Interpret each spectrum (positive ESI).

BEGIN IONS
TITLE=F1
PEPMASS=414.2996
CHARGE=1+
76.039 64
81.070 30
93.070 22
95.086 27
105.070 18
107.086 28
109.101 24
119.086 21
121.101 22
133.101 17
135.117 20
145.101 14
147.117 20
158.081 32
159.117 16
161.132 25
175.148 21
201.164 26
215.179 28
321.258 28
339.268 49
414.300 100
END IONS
Neutral formula C26H43NO5 ([M+H-2H2O]+); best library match Glycoursodeoxycholic acid, SMILES CC(CCC(=O)NCC(=O)O)C1CCC2C3C(O)CC4CC(O)CCC4(C)C3CCC12C. Belongs to Lipids and lipid-like molecules > Steroids and steroid derivatives.
Peak formulas, by exact mass: 414.300: C26H40NO3+ (precursor) | 339.268: C24H35O+ loss of C2H5NO2 | 321.258: C24H33+ loss of C2H7NO3 | 215.179: C16H23+ | 201.164: C15H21+ | 175.148: C13H19+ | 161.132: C12H17+ | 159.117: C12H15+ | 158.081: C7H12NO3+ from *C(C)CCC(=O)NCC(=O)O | 147.117: C11H15+ | 145.101: C11H13+ | 135.117: C10H15+ | 133.101: C10H13+ | 121.101: C9H13+ | 119.086: C9H11+ | 109.101: C8H13+ | 107.086: C8H11+ | 105.070: C8H9+ | 95.086: C7H11+ | 93.070: C7H9+ | 81.070: C6H9+ | 76.039: C2H6NO2+

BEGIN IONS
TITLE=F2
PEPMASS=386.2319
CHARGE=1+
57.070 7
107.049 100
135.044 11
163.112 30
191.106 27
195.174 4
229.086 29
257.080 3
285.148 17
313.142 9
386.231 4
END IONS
C23H32NO4+; most likely C23H28O4 as [M+NH4]+. No structure assigned. Likely class: Benzene and substituted derivatives. Estimated probability 0.91.
Structure candidates for C23H28O4 [M+NH4]+, most likely first: CC(C)(C)c1cc(C=O)cc(Cc2cc(C=O)cc(C(C)(C)C)c2O)c1O, p=12% | CC(C)(C)c1cc(Cc2ccc(OC=O)c(C(C)(C)C)c2)ccc1OC=O (in silico), p=3% | not listed, p=85%
Peak formulas, by exact mass: 386.231: C23H32NO4+ (precursor) | 313.142: C19H21O4+ loss of C4H11N | 285.148: C18H21O3+ | 229.086: C14H13O3+ | 195.174: C13H23O+ | 191.106: C12H15O2+ | 163.112: C11H15O+ | 135.044: C8H7O2+ | 107.049: C7H7O+ | 57.070: C4H9+

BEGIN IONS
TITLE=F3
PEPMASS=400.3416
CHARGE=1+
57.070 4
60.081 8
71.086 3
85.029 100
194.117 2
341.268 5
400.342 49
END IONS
Ion formula C23H46NO4+; adduct and structure open. Likely class: Fatty Acyls. Estimated probability 1.00.
Peak formulas, by exact mass: 400.342: C23H46NO4+ (precursor) | 341.268: C20H37O4+ loss of C3H9N | 85.029: C4H5O2+ | 60.081: C3H10N+ | 57.070: C4H9+

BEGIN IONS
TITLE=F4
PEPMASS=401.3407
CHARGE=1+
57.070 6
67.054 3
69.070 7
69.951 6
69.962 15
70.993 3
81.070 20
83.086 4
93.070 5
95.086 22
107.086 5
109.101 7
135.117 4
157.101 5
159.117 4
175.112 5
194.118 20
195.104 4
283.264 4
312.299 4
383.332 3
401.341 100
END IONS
Ion formula C27H45O2+; adduct and structure open. Likely class: Steroids and steroid derivatives. Estimated probability 1.00.
Structure candidates for C27H44O2 [M+H]+, most likely first: alfacalcidol, C=C1C(=CC=C2CCCC3(C)C2CCC3C(C)CCCC(C)C)CC(O)CC1O, p=25% | 7-Oxocholesterol, CC(C)CCCC(C)C1CCC2C3C(=O)C=C4CC(O)CCC4(C)C3CCC12C, p=9% | CC(C)CCCC(C)C1CC2OC23C2CC=C4CC(O)CCC4(C)C2CCC13C, p=8% | not listed, p=58%
Peak formulas, by exact mass: 401.341: C27H45O2+ (precursor) | 383.332: C27H43O+ loss of H2O | 283.264: C18H35O2+ | 175.112: C12H15O+ | 159.117: C12H15+ | 157.101: C12H13+ | 135.117: C10H15+ | 109.101: C8H13+ | 107.086: C8H11+ | 95.086: C7H11+ | 93.070: C7H9+ | 83.086: C6H11+ | 81.070: C6H9+ | 69.070: C5H9+ | 67.054: C5H7+ | 57.070: C4H9+

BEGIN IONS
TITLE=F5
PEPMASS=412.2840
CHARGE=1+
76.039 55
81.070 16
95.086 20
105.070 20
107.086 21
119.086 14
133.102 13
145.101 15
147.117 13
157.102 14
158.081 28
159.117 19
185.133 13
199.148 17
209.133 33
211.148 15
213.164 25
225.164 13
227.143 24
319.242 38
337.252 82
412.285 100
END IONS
Ion formula C26H38NO3+; adduct and structure open. Likely class: Steroids and steroid derivatives. Estimated probability 0.99.
Peak formulas, by exact mass: 412.285: C26H38NO3+ (precursor) | 337.252: C24H33O+ loss of C2H5NO2 | 319.242: C24H31+ loss of C2H7NO3 | 227.143: C16H19O+ | 225.164: C17H21+ | 213.164: C16H21+ | 211.148: C16H19+ | 209.133: C16H17+ | 199.148: C15H19+ | 185.133: C14H17+ | 159.117: C12H15+ | 158.081: C7H12NO3+ | 157.102: C12H13+ | 147.117: C11H15+ | 145.101: C11H13+ | 133.102: C10H13+ | 119.086: C9H11+ | 107.086: C8H11+ | 105.070: C8H9+ | 95.086: C7H11+ | 81.070: C6H9+ | 76.039: C2H6NO2+
